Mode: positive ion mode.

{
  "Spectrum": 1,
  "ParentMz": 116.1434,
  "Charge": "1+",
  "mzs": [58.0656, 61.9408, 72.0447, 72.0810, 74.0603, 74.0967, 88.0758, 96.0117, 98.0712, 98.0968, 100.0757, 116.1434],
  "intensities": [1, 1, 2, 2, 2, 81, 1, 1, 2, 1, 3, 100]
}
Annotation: Likely formula C7H17N ([M+H]+, ion C7H18N+). Confidence 0.96. Eluted at 11.8 min.
Peak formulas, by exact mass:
74.0967 C4H12N+
116.1434 precursor

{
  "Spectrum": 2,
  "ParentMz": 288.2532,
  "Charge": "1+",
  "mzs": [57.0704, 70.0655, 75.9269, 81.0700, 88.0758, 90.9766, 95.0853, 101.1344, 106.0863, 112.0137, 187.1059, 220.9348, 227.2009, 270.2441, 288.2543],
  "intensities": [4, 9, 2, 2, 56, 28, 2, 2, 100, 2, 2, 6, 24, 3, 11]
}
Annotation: [M+H]+ of Lauryl diethanolamide (C16H33NO3); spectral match. CCCCCCCCCCCC(=O)N(CCO)CCO Branching and double-bond position are not determined by this spectrum. Eluted at 5.6 min.
Peak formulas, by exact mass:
57.0704 C4H9+
70.0655 C4H8N+
81.0700 C6H9+
88.0758 C4H10NO+
95.0853 C7H11+
106.0863 C4H12NO2+
227.2009 C14H27O2+
288.2543 precursor

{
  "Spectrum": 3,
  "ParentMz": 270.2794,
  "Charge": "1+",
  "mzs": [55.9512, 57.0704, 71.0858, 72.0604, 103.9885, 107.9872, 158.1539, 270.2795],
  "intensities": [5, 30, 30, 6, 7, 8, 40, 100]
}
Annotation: Likely formula C17H35NO ([M+H]+, ion C17H36NO+). Confidence 0.96. Eluted at 7.9 min.
Peak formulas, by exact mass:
57.0704 C4H9+
71.0858 C5H11+
158.1539 C9H20NO+
270.2795 precursor
Possible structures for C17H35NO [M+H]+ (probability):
N,N-bis(2-ethylhexyl)formamide, CCCCC(CC)CN(C=O)CC(CC)CCCC: 0.28
N,N-dioctylformamide, CCCCCCCCN(C=O)CCCCCCCC: 0.06
N-octylnonanamide, CCCCCCCCNC(=O)CCCCCCCC: 0.04
something else: 0.62

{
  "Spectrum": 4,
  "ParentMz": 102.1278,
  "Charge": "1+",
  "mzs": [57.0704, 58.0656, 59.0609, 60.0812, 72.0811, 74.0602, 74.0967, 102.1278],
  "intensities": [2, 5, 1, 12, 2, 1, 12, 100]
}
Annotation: Composition C6H16N+; not identified further. Likely class: Organonitrogen compounds. Confidence 1.00. Eluted at 11.8 min.
Peak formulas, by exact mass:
57.0704 C4H9+
58.0656 C3H8N+
60.0812 C3H10N+
72.0811 C4H10N+
74.0967 C4H12N+
102.1278 precursor

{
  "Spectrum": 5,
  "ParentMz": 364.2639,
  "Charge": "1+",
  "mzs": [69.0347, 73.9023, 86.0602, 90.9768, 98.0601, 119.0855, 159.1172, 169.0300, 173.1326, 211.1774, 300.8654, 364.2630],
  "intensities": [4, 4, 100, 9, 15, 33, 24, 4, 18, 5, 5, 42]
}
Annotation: Composition C25H34NO+; not identified further. Confidence 0.96. Eluted at 7.3 min.
Peak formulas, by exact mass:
86.0602 C4H8NO+
98.0601 C5H8NO+
119.0855 C9H11+
159.1172 C12H15+
173.1326 C13H17+
364.2630 precursor

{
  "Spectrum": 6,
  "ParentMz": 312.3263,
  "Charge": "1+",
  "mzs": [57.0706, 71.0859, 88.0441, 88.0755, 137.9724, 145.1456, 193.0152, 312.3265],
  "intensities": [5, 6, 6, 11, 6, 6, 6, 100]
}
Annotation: Composition C20H42NO+; not identified further. Confidence 0.97. Eluted at 9.1 min.
Peak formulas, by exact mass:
57.0706 C4H9+
71.0859 C5H11+
88.0755 C4H10NO+
312.3265 precursor
Possible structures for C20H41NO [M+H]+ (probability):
4-hexadecylmorpholine, CCCCCCCCCCCCCCCCN1CCOCC1: 0.26
Icosanamide, CCCCCCCCCCCCCCCCCCCC(N)=O: 0.11
something else: 0.63

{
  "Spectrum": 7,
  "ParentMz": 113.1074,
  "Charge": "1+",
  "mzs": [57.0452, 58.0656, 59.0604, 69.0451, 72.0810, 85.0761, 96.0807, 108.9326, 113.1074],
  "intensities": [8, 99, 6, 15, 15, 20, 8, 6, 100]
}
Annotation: Likely formula C6H12N2 ([M+H]+, ion C6H13N2+). Confidence 0.79. Eluted at 9.2 min.
Peak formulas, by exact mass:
57.0452 C2H5N2+
58.0656 C3H8N+
59.0604 C2H7N2+
69.0451 C3H5N2+
72.0810 C4H10N+
85.0761 C4H9N2+
96.0807 C6H10N+
113.1074 precursor
Possible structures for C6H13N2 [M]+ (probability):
cyanomethyl-ethyl-dimethylazanium, CC[N+](C)(C)CC#N: 0.15
something else: 0.85

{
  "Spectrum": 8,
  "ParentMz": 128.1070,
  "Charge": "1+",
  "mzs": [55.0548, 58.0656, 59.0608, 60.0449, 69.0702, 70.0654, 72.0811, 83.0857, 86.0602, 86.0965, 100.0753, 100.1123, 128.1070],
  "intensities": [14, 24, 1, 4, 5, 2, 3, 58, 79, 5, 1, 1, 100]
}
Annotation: Likely formula C7H13NO ([M+H]+, ion C7H14NO+). Confidence 0.92. Eluted at 11.8 min.
Peak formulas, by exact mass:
55.0548 C4H7+
58.0656 C3H8N+
60.0449 C2H6NO+
69.0702 C5H9+
83.0857 C6H11+
86.0602 C4H8NO+
86.0965 C5H12N+
128.1070 precursor

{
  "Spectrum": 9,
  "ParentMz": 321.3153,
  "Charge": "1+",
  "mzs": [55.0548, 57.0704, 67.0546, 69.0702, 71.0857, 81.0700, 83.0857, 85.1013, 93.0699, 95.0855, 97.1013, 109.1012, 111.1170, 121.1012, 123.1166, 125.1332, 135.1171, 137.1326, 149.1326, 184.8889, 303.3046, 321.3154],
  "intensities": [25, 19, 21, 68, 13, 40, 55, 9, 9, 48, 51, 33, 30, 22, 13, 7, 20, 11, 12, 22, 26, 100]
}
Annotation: Composition C22H41O+; not identified further. Likely class: Fatty Acyls. Confidence 1.00. Eluted at 9.1 min.
Peak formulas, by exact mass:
55.0548 C4H7+
57.0704 C4H9+
67.0546 C5H7+
69.0702 C5H9+
71.0857 C5H11+
81.0700 C6H9+
83.0857 C6H11+
85.1013 C6H13+
93.0699 C7H9+
95.0855 C7H11+
97.1013 C7H13+
109.1012 C8H13+
111.1170 C8H15+
121.1012 C9H13+
123.1166 C9H15+
125.1332 C9H17+
135.1171 C10H15+
137.1326 C10H17+
149.1326 C11H17+
303.3046 C22H39+
321.3154 precursor

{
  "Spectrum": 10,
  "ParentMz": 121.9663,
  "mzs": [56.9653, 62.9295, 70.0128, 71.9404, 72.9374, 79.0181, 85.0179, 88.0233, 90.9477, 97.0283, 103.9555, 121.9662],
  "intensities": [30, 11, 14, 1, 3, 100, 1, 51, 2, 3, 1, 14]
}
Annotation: No confident match or formula. Eluted at 6.9 min.

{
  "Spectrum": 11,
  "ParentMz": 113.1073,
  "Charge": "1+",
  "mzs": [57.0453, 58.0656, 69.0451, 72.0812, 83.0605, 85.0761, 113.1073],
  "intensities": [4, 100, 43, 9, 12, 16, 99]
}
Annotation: Likely formula C6H12N2 ([M+H]+, ion C6H13N2+). Confidence 0.81. Eluted at 11.7 min.
Peak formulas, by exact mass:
58.0656 C3H8N+
69.0451 C3H5N2+
72.0812 C4H10N+
83.0605 C4H7N2+
85.0761 C4H9N2+
113.1073 precursor
Possible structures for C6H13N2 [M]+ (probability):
cyanomethyl-ethyl-dimethylazanium, CC[N+](C)(C)CC#N: 0.15
something else: 0.85

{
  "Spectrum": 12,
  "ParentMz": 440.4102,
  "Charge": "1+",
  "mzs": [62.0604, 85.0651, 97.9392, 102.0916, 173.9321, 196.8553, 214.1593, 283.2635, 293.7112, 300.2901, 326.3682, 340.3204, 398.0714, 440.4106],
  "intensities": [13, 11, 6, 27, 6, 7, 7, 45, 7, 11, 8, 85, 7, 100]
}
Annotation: Likely formula C27H53NO3 ([M+H]+, ion C27H54NO3+). Confidence 0.95. Eluted at 7.3 min.
Peak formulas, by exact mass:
62.0604 C2H8NO+
85.0651 C5H9O+
102.0916 C5H12NO+
283.2635 C18H35O2+
300.2901 C18H38NO2+
340.3204 C21H42NO2+
440.4106 precursor
Possible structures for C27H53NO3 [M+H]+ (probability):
CCCCCCCCCCCCCCCC(=O)OCCN1C(C)(C)CC(O)CC1(C)C (in silico): 0.20
something else: 0.80

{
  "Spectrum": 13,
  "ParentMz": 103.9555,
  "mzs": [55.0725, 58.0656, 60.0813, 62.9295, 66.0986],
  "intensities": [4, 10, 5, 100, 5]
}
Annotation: Unknown. Eluted at 9.3 min.

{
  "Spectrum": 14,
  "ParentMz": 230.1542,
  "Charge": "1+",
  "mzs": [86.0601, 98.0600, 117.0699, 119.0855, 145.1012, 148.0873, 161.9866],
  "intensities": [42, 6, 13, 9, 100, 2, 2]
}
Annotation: Composition C15H20NO+; not identified further. Confidence 0.99. Eluted at 7.4 min.
Peak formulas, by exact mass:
86.0601 C4H8NO+
98.0600 C5H8NO+
117.0699 C9H9+
119.0855 C9H11+
145.1012 C11H13+

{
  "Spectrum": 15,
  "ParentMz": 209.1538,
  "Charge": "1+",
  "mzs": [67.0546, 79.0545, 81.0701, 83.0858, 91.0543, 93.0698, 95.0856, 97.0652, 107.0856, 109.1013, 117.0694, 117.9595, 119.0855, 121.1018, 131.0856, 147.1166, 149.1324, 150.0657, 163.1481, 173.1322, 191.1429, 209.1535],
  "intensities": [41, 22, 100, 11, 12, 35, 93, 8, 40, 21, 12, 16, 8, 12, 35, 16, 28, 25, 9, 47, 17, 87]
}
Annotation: Composition C13H21O2+; not identified further. Confidence 1.00. Eluted at 8.2 min.
Peak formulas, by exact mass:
67.0546 C5H7+
79.0545 C6H7+
81.0701 C6H9+
83.0858 C6H11+
91.0543 C7H7+
93.0698 C7H9+
95.0856 C7H11+
97.0652 C6H9O+
107.0856 C8H11+
109.1013 C8H13+
119.0855 C9H11+
121.1018 C9H13+
131.0856 C10H11+
147.1166 C11H15+
149.1324 C11H17+
163.1481 C12H19+
173.1322 C13H17+
191.1429 C13H19O+
209.1535 precursor

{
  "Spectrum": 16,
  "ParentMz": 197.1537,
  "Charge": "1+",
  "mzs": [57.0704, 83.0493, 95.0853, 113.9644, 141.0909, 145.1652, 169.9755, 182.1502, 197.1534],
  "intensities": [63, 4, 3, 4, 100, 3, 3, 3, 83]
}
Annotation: Likely formula C12H20O2 ([M+H]+, ion C12H21O2+). Confidence 0.96. Eluted at 5.8 min.
Peak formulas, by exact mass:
57.0704 C4H9+
83.0493 C5H7O+
141.0909 C8H13O2+
197.1534 precursor
Possible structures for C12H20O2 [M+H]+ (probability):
2-tert-butyl-5,5-dimethylcyclohexane-1,3-dione, CC1(C)CC(=O)C(C(C)(C)C)C(=O)C1: 0.44
5,5-dimethyl-3-(2-methylpropoxy)cyclohex-2-en-1-one, CC(C)COC1=CC(=O)CC(C)(C)C1: 0.06
something else: 0.50

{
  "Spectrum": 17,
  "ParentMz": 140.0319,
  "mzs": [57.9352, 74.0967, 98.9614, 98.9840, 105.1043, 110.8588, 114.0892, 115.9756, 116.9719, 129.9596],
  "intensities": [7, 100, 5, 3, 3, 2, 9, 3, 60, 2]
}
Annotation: Unknown. Eluted at 8.4 min.

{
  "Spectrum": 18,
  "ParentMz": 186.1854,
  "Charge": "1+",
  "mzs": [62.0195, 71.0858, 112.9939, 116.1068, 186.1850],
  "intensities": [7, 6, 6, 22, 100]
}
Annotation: Likely formula C11H23NO ([M+H]+, ion C11H24NO+). Confidence 0.94. Eluted at 5.7 min.
Peak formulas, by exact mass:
71.0858 C5H11+
116.1068 C6H14NO+
186.1850 precursor
Possible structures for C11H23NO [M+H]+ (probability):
N-(3-methylbutyl)hexanamide, CCCCCC(=O)NCCC(C)C (in silico): 0.10
something else: 0.90

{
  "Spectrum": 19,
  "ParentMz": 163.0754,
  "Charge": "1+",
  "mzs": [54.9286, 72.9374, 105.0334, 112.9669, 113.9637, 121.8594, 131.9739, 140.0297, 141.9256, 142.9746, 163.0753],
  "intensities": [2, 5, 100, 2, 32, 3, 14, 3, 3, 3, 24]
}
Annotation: Composition C10H11O2+; not identified further. Confidence 0.92. Eluted at 6.5 min.
Peak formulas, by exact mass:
105.0334 C7H5O+
163.0753 precursor
Possible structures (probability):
Benzoylacetone, CC(=O)CC(=O)c1ccccc1 as [M+H]+: 0.30
Allyl benzoate, C=CCOC(=O)c1ccccc1 as [M+H]+: 0.06
2-hydroxypropyl benzoate, CC(O)COC(=O)c1ccccc1 as [M+H-H2O]+: 0.05
3-hydroxypropyl benzoate, O=C(OCCCO)c1ccccc1 as [M+H-H2O]+: 0.03
something else: 0.56

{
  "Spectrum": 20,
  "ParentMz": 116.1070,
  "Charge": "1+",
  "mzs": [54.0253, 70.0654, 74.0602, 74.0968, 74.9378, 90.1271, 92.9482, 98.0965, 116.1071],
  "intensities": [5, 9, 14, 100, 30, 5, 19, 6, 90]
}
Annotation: Composition C6H14NO+; not identified further. Confidence 1.00. Eluted at 7.7 min.
Peak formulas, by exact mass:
70.0654 C4H8N+
74.0602 C3H8NO+
74.0968 C4H12N+
98.0965 C6H12N+
116.1071 precursor

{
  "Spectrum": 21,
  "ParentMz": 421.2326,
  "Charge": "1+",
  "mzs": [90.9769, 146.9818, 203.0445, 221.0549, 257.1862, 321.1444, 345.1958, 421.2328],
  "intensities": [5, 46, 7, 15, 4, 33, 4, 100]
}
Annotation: Likely formula C18H39O7P ([M+Na]+, ion C18H39NaO7P+). Confidence 0.99. Eluted at 6.6 min.
Peak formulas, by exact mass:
146.9818 C2H5NaO4P+
203.0445 C6H13NaO4P+
221.0549 C6H15NaO5P+
321.1444 C12H27NaO6P+
421.2328 precursor
Possible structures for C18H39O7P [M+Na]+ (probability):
Tri(butoxyethyl)phosphate, CCCCOCCOP(=O)(OCCOCCCC)OCCOCCCC: 0.17
something else: 0.83

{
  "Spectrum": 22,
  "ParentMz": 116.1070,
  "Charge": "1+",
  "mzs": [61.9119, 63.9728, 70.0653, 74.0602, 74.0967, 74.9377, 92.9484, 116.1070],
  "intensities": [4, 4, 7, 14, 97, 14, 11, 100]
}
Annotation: Composition C6H14NO+; not identified further. Confidence 1.00. Eluted at 8.1 min.
Peak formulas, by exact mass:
70.0653 C4H8N+
74.0602 C3H8NO+
74.0967 C4H12N+
116.1070 precursor

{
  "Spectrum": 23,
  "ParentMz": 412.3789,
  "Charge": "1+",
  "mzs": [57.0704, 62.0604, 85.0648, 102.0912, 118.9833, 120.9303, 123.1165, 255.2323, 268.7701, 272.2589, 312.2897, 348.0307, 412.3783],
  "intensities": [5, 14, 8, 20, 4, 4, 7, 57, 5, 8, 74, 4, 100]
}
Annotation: Likely formula C25H49NO3 ([M+H]+, ion C25H50NO3+). Confidence 0.88. Eluted at 6.5 min.
Peak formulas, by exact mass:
57.0704 C4H9+
62.0604 C2H8NO+
85.0648 C5H9O+
102.0912 C5H12NO+
123.1165 C9H15+
255.2323 C16H31O2+
272.2589 C16H34NO2+
312.2897 C19H38NO2+
412.3783 precursor
Possible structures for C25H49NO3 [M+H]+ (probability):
CCCCCCCCCCCCCC(=O)OCCN1C(C)(C)CC(O)CC1(C)C (in silico): 0.18
something else: 0.82

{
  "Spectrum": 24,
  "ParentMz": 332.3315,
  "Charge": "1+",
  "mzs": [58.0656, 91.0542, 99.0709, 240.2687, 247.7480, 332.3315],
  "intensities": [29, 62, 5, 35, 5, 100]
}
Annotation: [M]+ of C23H42N: Benzyl-dimethyl-tetradecylammonium, CCCCCCCCCCCCCC[N+](C)(C)Cc1ccccc1, or an isomer much like it. Confidence 0.96. Eluted at 7.1 min.
Peak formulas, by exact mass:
58.0656 C3H8N+
91.0542 C7H7+
240.2687 C16H34N+
332.3315 precursor
Possible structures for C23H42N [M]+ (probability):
Benzyl-dimethyl-tetradecylammonium, CCCCCCCCCCCCCC[N+](C)(C)Cc1ccccc1: 0.96
something else: 0.04

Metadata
Source given for the study: environmental samples
Instrument: Q Exactive
This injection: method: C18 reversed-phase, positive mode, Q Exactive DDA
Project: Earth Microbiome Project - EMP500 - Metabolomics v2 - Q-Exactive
